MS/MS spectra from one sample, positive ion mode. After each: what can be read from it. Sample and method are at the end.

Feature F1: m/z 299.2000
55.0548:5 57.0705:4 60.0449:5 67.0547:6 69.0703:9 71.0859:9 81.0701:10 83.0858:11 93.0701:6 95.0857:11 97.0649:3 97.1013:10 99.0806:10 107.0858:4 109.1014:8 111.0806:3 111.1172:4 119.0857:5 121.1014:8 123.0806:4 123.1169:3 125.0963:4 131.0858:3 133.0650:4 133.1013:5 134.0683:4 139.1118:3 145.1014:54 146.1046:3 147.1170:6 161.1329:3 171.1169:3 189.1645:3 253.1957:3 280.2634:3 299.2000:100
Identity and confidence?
Composition C20H27O2+; not identified further. (p = 1.00). tR 4.6 min.
Peak assignments: 55.0548 C4H7+; 57.0705 C4H9+; 67.0547 C5H7+; 69.0703 C5H9+; 71.0859 C5H11+; 81.0701 C6H9+; 83.0858 C6H11+; 93.0701 C7H9+; 95.0857 C7H11+; 97.0649 C6H9O+; 97.1013 C7H13+; 99.0806 C6H11O+; 107.0858 C8H11+; 109.1014 C8H13+; 111.0806 C7H11O+; 111.1172 C8H15+; 119.0857 C9H11+; 123.1169 C9H15+; 131.0858 C10H11+; 133.0650 C9H9O+; 139.1118 C9H15O+; 145.1014 C11H13+; 147.1170 C11H15+; 161.1329 C12H17+; 171.1169 C13H15+; 189.1645 C14H21+; 253.1957 C19H25+ (loss of CH2O2); 299.2000 precursor

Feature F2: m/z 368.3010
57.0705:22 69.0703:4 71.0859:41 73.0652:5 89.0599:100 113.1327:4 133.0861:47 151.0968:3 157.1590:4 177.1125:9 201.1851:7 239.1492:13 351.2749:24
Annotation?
C18H42NO6+; most likely C18H38O6 as [M+NH4]+. No structure assigned. Likely class: Organooxygen compounds. (p = 1.00). tR 4.8 min.
Peak assignments: 57.0705 C4H9+; 71.0859 C5H11+; 73.0652 C4H9O+; 89.0599 C4H9O2+; 113.1327 C8H17+; 177.1125 C8H17O4+; 201.1851 C12H25O2+; 239.1492 C10H23O6+; 351.2749 C18H39O6+ (loss of NH3)
Ranked candidates for C18H38O6 [M+NH4]+: 3,6,9,12,15-Pentaoxatricosan-1-ol, CCCCCCCCOCCOCCOCCOCCOCCO 0.29; CCC(C)CCCCOCCOCCOCCOCCOCCO 0.11; other 0.60

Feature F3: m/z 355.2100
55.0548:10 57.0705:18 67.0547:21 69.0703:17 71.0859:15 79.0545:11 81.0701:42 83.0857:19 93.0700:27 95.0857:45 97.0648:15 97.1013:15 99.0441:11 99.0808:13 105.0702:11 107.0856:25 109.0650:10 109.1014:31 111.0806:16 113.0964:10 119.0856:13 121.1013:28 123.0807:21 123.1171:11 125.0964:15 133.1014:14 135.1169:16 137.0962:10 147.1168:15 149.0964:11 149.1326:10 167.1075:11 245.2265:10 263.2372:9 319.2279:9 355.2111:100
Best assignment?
Level 4: C19H30O6 | [M+H]+. tR 4.7 min.
Peak assignments: 55.0548 C4H7+; 57.0705 C4H9+; 67.0547 C5H7+; 69.0703 C5H9+; 71.0859 C5H11+; 79.0545 C6H7+; 81.0701 C6H9+; 83.0857 C6H11+; 93.0700 C7H9+; 95.0857 C7H11+; 97.0648 C6H9O+; 97.1013 C7H13+; 99.0441 C5H7O2+; 99.0808 C6H11O+; 105.0702 C8H9+; 107.0856 C8H11+; 109.0650 C7H9O+; 109.1014 C8H13+; 111.0806 C7H11O+; 113.0964 C7H13O+; 119.0856 C9H11+; 123.1171 C9H15+; 135.1169 C10H15+; 137.0962 C9H13O+; 147.1168 C11H15+; 149.0964 C10H13O+; 149.1326 C11H17+; 167.1075 C10H15O2+; 355.2111 precursor

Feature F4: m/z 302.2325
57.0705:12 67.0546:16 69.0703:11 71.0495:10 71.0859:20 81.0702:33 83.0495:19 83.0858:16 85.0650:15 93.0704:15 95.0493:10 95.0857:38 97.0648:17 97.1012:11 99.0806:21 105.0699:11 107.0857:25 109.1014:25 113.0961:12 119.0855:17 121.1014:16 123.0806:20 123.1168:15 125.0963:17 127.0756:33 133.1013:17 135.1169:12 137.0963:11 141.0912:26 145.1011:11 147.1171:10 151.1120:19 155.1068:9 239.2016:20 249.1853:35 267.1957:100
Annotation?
C16H32NO4+; most likely C16H28O4 as [M+NH4]+. No structure assigned. (p = 0.97). tR 4.7 min.
Peak assignments: 57.0705 C4H9+; 67.0546 C5H7+; 69.0703 C5H9+; 71.0495 C4H7O+; 71.0859 C5H11+; 81.0702 C6H9+; 83.0495 C5H7O+; 83.0858 C6H11+; 85.0650 C5H9O+; 93.0704 C7H9+; 95.0493 C6H7O+; 95.0857 C7H11+; 97.0648 C6H9O+; 97.1012 C7H13+; 99.0806 C6H11O+; 105.0699 C8H9+; 107.0857 C8H11+; 109.1014 C8H13+; 113.0961 C7H13O+; 119.0855 C9H11+; 123.1168 C9H15+; 127.0756 C7H11O2+; 135.1169 C10H15+; 137.0963 C9H13O+; 141.0912 C8H13O2+; 145.1011 C11H13+; 147.1171 C11H15+; 151.1120 C10H15O+; 155.1068 C9H15O2+; 239.2016 C15H27O2+ (loss of CH5NO2); 249.1853 C16H25O2+ (loss of 2 H2O + NH3); 267.1957 C16H27O3+ (loss of H2O + NH3)

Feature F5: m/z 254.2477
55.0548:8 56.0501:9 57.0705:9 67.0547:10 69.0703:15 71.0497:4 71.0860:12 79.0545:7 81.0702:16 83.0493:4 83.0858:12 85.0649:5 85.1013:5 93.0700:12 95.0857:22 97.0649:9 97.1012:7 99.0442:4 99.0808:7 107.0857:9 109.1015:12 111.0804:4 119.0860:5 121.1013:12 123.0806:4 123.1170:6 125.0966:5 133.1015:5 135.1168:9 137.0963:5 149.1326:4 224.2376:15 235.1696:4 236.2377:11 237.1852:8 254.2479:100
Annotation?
Composition C16H32NO+; not identified further. (p = 1.00). tR 4.7 min.
Peak assignments: 55.0548 C4H7+; 56.0501 C3H6N+; 57.0705 C4H9+; 67.0547 C5H7+; 69.0703 C5H9+; 71.0497 C4H7O+; 71.0860 C5H11+; 79.0545 C6H7+; 81.0702 C6H9+; 83.0493 C5H7O+; 83.0858 C6H11+; 85.0649 C5H9O+; 85.1013 C6H13+; 93.0700 C7H9+; 95.0857 C7H11+; 97.0649 C6H9O+; 97.1012 C7H13+; 99.0808 C6H11O+; 107.0857 C8H11+; 109.1015 C8H13+; 111.0804 C7H11O+; 119.0860 C9H11+; 123.1170 C9H15+; 135.1168 C10H15+; 137.0963 C9H13O+; 224.2376 C15H30N+ (loss of CH2O); 236.2377 C16H30N+ (loss of H2O); 254.2479 precursor

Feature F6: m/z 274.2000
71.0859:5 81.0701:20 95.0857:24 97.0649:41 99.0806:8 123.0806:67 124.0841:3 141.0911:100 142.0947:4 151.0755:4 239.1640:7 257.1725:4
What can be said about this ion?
C14H28NO4+; most likely C14H24O4 as [M+NH4]+. No structure assigned. (p = 0.99). tR 4.7 min.
Peak assignments: 71.0859 C5H11+; 81.0701 C6H9+; 95.0857 C7H11+; 97.0649 C6H9O+; 99.0806 C6H11O+; 141.0911 C8H13O2+; 239.1640 C14H23O3+ (loss of H2O + NH3)

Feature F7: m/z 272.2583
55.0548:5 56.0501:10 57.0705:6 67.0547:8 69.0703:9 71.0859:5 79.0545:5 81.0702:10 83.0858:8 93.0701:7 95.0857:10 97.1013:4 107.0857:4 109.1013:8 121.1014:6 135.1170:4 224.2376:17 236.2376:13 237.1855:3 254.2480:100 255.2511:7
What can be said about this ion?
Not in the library, but it fragments like SPB 17:1;O2 offset by -14.0157 = -CH2. Formula C16H33NO2, [M+H]+. Probably one CH2 fewer (demethylated form or lower homolog); the site is not known. Treat the relationship as a lead only. tR 4.7 min.
Peak assignments: 55.0548 C4H7+; 56.0501 C3H6N+; 57.0705 C4H9+; 67.0547 C5H7+; 69.0703 C5H9+; 71.0859 C5H11+; 79.0545 C6H7+; 81.0702 C6H9+; 83.0858 C6H11+; 93.0701 C7H9+; 95.0857 C7H11+; 97.1013 C7H13+; 107.0857 C8H11+; 109.1013 C8H13+; 135.1170 C10H15+; 224.2376 C15H30N+ (loss of CH4O2); 236.2376 C16H30N+ (loss of 2 H2O); 254.2480 C16H32NO+ (loss of H2O)

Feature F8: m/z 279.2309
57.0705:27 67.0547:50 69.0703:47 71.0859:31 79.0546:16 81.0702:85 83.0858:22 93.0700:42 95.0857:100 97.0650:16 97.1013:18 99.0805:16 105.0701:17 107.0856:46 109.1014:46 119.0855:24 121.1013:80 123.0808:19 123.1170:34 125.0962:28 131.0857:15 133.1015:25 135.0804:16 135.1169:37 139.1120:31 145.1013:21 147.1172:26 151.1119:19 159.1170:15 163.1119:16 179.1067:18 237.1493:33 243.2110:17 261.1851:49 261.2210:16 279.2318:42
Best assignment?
Composition C18H31O2+; not identified further. Likely class: Fatty Acyls. (p = 1.00). tR 4.7 min.
Peak assignments: 57.0705 C4H9+; 67.0547 C5H7+; 69.0703 C5H9+; 71.0859 C5H11+; 79.0546 C6H7+; 81.0702 C6H9+; 83.0858 C6H11+; 93.0700 C7H9+; 95.0857 C7H11+; 97.0650 C6H9O+; 97.1013 C7H13+; 99.0805 C6H11O+; 105.0701 C8H9+; 107.0856 C8H11+; 109.1014 C8H13+; 119.0855 C9H11+; 123.1170 C9H15+; 131.0857 C10H11+; 135.1169 C10H15+; 139.1120 C9H15O+; 145.1013 C11H13+; 147.1172 C11H15+; 151.1119 C10H15O+; 163.1119 C11H15O+; 179.1067 C11H15O2+; 243.2110 C18H27+ (loss of 2 H2O); 261.2210 C18H29O+ (loss of H2O); 279.2318 precursor

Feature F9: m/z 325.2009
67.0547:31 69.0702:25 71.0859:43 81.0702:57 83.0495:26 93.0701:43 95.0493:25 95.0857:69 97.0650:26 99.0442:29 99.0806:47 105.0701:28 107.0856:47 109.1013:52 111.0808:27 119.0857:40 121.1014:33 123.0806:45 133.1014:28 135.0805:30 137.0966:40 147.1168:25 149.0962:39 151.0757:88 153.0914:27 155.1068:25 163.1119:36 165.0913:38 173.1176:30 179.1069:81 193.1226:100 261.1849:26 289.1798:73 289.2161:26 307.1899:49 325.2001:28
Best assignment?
Composition C18H29O5+; not identified further. (p = 0.93). tR 4.7 min.
Peak assignments: 67.0547 C5H7+; 69.0702 C5H9+; 71.0859 C5H11+; 81.0702 C6H9+; 83.0495 C5H7O+; 93.0701 C7H9+; 95.0493 C6H7O+; 95.0857 C7H11+; 97.0650 C6H9O+; 99.0442 C5H7O2+; 99.0806 C6H11O+; 105.0701 C8H9+; 107.0856 C8H11+; 109.1013 C8H13+; 111.0808 C7H11O+; 119.0857 C9H11+; 137.0966 C9H13O+; 147.1168 C11H15+; 149.0962 C10H13O+; 151.0757 C9H11O2+; 153.0914 C9H13O2+; 155.1068 C9H15O2+; 163.1119 C11H15O+; 165.0913 C10H13O2+; 173.1176 C9H17O3+; 179.1069 C11H15O2+; 193.1226 C12H17O2+; 261.1849 C17H25O2+ (loss of CH2O2 + H2O); 289.1798 C18H25O3+ (loss of 2 H2O); 307.1899 C18H27O4+ (loss of H2O); 325.2001 precursor

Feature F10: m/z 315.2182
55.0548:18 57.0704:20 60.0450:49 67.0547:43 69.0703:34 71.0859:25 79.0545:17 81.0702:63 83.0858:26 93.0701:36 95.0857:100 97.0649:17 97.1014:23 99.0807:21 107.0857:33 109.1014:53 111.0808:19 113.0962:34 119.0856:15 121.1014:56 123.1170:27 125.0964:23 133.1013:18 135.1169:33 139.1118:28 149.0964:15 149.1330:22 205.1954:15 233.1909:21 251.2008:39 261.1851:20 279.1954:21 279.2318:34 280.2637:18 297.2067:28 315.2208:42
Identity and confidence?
Composition C17H31O5+; not identified further. Another ion of the same compound would help confirm this. (p = 0.94). tR 4.6 min.
Peak assignments: 55.0548 C4H7+; 57.0704 C4H9+; 67.0547 C5H7+; 69.0703 C5H9+; 71.0859 C5H11+; 79.0545 C6H7+; 81.0702 C6H9+; 83.0858 C6H11+; 93.0701 C7H9+; 95.0857 C7H11+; 97.0649 C6H9O+; 97.1014 C7H13+; 99.0807 C6H11O+; 107.0857 C8H11+; 109.1014 C8H13+; 111.0808 C7H11O+; 113.0962 C7H13O+; 119.0856 C9H11+; 123.1170 C9H15+; 135.1169 C10H15+; 139.1118 C9H15O+; 149.0964 C10H13O+; 149.1330 C11H17+; 205.1954 C15H25+; 233.1909 C16H25O+ (loss of CH6O4); 251.2008 C16H27O2+ (loss of CH2O2 + H2O); 261.1851 C17H25O2+ (loss of 3 H2O); 279.1954 C17H27O3+ (loss of 2 H2O); 297.2067 C17H29O4+ (loss of H2O); 315.2208 precursor

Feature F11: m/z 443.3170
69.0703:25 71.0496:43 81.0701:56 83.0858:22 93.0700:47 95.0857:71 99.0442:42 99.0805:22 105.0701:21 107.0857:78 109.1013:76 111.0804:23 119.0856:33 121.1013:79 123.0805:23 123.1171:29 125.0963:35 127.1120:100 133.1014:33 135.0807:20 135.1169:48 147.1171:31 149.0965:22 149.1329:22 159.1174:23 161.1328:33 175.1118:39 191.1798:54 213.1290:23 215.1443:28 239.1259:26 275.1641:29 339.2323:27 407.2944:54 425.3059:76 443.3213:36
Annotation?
Composition C28H43O4+; not identified further. (p = 1.00). tR 4.7 min.
Peak assignments: 69.0703 C5H9+; 71.0496 C4H7O+; 81.0701 C6H9+; 83.0858 C6H11+; 93.0700 C7H9+; 95.0857 C7H11+; 99.0442 C5H7O2+; 99.0805 C6H11O+; 105.0701 C8H9+; 107.0857 C8H11+; 109.1013 C8H13+; 111.0804 C7H11O+; 119.0856 C9H11+; 123.1171 C9H15+; 127.1120 C8H15O+; 135.1169 C10H15+; 147.1171 C11H15+; 149.0965 C10H13O+; 149.1329 C11H17+; 159.1174 C12H15+; 161.1328 C12H17+; 175.1118 C12H15O+; 191.1798 C14H23+; 213.1290 C15H17O+; 215.1443 C15H19O+; 275.1641 C17H23O3+; 339.2323 C23H31O2+; 407.2944 C28H39O2+ (loss of 2 H2O); 425.3059 C28H41O3+ (loss of H2O); 443.3213 precursor

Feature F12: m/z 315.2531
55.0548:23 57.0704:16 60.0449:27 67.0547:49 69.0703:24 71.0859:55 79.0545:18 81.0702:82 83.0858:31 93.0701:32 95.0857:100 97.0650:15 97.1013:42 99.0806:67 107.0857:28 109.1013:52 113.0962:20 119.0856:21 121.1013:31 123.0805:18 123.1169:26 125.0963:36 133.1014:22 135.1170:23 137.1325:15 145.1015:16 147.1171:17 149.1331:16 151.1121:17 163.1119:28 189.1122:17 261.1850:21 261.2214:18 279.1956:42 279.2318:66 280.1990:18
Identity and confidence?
C18H35O4+; most likely C18H34O4 as [M+H]+. No structure assigned. Likely class: Fatty Acyls. (p = 0.96). tR 4.7 min.
Peak assignments: 55.0548 C4H7+; 57.0704 C4H9+; 67.0547 C5H7+; 69.0703 C5H9+; 71.0859 C5H11+; 79.0545 C6H7+; 81.0702 C6H9+; 83.0858 C6H11+; 93.0701 C7H9+; 95.0857 C7H11+; 97.0650 C6H9O+; 97.1013 C7H13+; 99.0806 C6H11O+; 107.0857 C8H11+; 109.1013 C8H13+; 113.0962 C7H13O+; 119.0856 C9H11+; 123.1169 C9H15+; 135.1170 C10H15+; 137.1325 C10H17+; 145.1015 C11H13+; 147.1171 C11H15+; 149.1331 C11H17+; 151.1121 C10H15O+; 163.1119 C11H15O+; 189.1122 C9H17O4+; 261.2214 C18H29O+ (loss of 3 H2O); 279.2318 C18H31O2+ (loss of 2 H2O)

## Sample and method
Organism: Homo sapiens
Instrument: Q Exactive
Study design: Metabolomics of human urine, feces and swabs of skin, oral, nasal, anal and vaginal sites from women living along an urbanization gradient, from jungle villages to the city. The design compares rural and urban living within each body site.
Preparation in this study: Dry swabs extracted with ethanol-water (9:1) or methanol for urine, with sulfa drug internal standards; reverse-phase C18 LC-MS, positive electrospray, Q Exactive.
Sample metadata: material: vagina; extract: ethanol-water (9:1); method: C18 positive ESI, Q Exactive; clinical group: healthy
Data set: Amerindians UrbanizationGradient
Repository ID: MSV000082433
